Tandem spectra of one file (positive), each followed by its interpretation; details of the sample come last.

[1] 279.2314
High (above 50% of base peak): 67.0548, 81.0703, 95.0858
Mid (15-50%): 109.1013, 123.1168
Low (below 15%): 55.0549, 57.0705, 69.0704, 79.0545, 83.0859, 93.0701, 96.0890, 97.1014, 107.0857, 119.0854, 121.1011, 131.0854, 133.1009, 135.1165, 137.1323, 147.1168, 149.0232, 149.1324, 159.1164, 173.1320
FA 18:2;O, C18H32O3, [M+H-H2O]+ (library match). Compound class: fatty acid. Retention time: 7.1 min.

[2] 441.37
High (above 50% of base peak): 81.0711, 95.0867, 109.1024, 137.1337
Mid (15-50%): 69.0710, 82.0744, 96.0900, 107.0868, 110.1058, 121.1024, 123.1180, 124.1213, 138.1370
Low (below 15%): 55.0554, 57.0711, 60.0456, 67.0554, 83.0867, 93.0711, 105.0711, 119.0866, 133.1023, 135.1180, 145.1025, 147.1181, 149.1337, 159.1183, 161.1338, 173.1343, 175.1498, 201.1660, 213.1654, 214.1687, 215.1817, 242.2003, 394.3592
No confident match or formula. Retention time: 6.8 min.

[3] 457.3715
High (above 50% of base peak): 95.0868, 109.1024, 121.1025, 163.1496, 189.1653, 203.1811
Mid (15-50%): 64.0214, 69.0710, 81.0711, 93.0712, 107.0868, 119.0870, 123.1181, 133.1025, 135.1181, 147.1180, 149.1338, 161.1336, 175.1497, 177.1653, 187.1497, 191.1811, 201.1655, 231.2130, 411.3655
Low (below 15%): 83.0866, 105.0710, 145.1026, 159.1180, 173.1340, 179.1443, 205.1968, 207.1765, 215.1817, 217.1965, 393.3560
Peaks explained: 203.1811 C15H23+, 189.1653 C14H21+, 163.1496 C12H19+, 109.1024 C8H13+, 107.0868 C8H11+, 95.0868 C7H11+. Putatively Ursolic acid (C30H48O3, [M+H]+): CC1CCC2(C(=O)O)CCC3(C)C(=CCC4C5(C)CCC(O)C(C)(C)C5CCC43C)C2C1C. Retention time: 7.0 min.

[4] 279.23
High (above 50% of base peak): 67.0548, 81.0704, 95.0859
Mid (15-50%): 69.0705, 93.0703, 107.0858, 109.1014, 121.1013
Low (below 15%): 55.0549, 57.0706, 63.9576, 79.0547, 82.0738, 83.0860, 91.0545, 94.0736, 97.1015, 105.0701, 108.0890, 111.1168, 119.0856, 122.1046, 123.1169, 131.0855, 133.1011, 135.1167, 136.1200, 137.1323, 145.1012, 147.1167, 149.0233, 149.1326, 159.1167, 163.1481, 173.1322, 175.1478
C18H32O3, seen as [M+H-H2O]+: FA 18:2;O. Retention time: 6.9 min.

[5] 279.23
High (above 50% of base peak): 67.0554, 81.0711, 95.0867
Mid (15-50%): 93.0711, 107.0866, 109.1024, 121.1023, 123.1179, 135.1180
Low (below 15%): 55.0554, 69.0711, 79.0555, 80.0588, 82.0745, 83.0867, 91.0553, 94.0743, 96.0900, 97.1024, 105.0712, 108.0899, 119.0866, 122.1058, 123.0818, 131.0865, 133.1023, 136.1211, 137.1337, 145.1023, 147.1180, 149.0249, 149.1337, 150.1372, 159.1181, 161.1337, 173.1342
FA 18:2;O, C18H32O3, [M+H-H2O]+ (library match). The places of the oxygens and of any double bond are not determined. Compound class: fatty acid. Retention time: 6.8 min.

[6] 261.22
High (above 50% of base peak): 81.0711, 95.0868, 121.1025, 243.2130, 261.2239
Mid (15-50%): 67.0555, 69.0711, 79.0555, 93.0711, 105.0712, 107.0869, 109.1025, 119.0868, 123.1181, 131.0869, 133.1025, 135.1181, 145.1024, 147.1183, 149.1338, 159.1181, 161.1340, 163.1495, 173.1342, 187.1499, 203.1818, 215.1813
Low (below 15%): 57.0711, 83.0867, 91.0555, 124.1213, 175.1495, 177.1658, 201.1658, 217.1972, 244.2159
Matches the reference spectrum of FA 18:3: C18H30O2, ion [M+H-H2O]+. Class: fatty acid. Retention time: 6.9 min.

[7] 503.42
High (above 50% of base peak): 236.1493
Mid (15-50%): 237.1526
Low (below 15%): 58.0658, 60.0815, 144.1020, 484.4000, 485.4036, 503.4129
Not annotated. Retention time: 7.1 min.

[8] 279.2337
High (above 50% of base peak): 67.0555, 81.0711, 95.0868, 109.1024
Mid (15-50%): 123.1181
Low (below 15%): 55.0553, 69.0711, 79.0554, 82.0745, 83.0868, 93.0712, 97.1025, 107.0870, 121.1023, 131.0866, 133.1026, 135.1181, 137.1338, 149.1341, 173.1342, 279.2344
Fragment formulas: 95.0868 C7H11+, 81.0711 C6H9+, 67.0555 C5H7+. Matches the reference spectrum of FA 18:3: C18H30O2, ion [M+H]+. Class: fatty acid. Retention time: 6.9 min.

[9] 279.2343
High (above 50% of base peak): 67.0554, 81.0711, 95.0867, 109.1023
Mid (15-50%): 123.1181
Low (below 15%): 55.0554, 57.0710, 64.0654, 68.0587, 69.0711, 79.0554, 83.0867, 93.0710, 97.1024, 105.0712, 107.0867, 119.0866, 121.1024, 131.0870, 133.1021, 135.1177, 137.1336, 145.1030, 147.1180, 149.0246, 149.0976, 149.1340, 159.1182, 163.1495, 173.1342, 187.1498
Assigned ions: 109.1023 C8H13+, 95.0867 C7H11+, 93.0710 C7H9+, 81.0711 C6H9+, 69.0711 C5H9+, 67.0554 C5H7+. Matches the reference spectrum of FA 18:3: C18H30O2, ion [M+H]+. Double-bond position and branching are not determined. Compound class: fatty acid. Retention time: 7.0 min.

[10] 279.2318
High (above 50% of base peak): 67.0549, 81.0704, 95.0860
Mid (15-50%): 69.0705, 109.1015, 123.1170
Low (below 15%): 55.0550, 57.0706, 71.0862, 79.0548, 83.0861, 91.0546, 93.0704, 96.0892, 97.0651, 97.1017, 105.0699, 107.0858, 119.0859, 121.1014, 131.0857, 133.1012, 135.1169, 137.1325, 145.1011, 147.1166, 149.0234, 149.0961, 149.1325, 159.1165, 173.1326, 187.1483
Fragments: 95.0860 C7H11+, 81.0704 C6H9+, 67.0549 C5H7+. [M+H-H2O]+ of FA 18:2;O, C18H32O3; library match, given at the level the spectrum supports. Class: fatty acid. Retention time: 7.1 min.

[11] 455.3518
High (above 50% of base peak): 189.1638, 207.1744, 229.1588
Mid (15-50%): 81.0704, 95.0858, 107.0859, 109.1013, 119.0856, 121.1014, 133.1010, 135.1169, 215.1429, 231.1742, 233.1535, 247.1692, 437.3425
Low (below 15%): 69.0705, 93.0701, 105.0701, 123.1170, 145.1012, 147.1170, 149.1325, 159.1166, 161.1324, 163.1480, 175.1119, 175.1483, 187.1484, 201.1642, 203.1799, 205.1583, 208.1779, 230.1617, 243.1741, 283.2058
Losses: H2O (water) to 437.3425. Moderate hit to 3-Hydroxy-11-ursen-28,13-olide, CC1CCC23CCC4(C)C5(C)CCC6C(C)(C)C(O)CCC6(C)C5C=CC4(OC2=O)C3C1C; C30H46O3 as [M+H]+. The formula is firmer than the structure. Ambiguous: CC(=CCCC(C)C1CCC2(C)C3=CCC4C(C)(C)C(=O)CCC4(C)C3CCC12C)C(=O)O fits too. (Lipids and lipid-like molecules / Prenol lipids). Retention time: 6.9 min.

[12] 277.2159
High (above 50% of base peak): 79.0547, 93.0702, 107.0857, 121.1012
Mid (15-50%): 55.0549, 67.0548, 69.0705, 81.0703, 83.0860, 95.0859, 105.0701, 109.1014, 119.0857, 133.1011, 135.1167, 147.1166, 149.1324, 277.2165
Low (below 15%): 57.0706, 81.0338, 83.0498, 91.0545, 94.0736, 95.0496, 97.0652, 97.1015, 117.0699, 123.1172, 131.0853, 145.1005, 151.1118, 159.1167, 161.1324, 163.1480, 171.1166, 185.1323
Assigned ions: 107.0857 C8H11+, 93.0702 C7H9+, 81.0703 C6H9+, 79.0547 C6H7+. [M+H]+ of FA 18:4, C18H28O2; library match, given at the level the spectrum supports. (fatty acid). Retention time: 6.9 min.

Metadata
Organism or sample type: Euphorbiaceae
Mass spectrometer: Q-Exactive Plus
Study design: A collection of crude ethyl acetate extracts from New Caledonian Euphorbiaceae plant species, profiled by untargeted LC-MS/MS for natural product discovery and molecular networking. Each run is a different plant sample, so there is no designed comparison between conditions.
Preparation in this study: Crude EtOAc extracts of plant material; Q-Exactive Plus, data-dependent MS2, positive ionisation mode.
Material: plant crude extract
Setting: New Caledonia
Method: Q-Exactive Plus, ddMS2, positive mode
Extract: ethyl acetate
Title: New Caledonian Euphorbiaceae part1
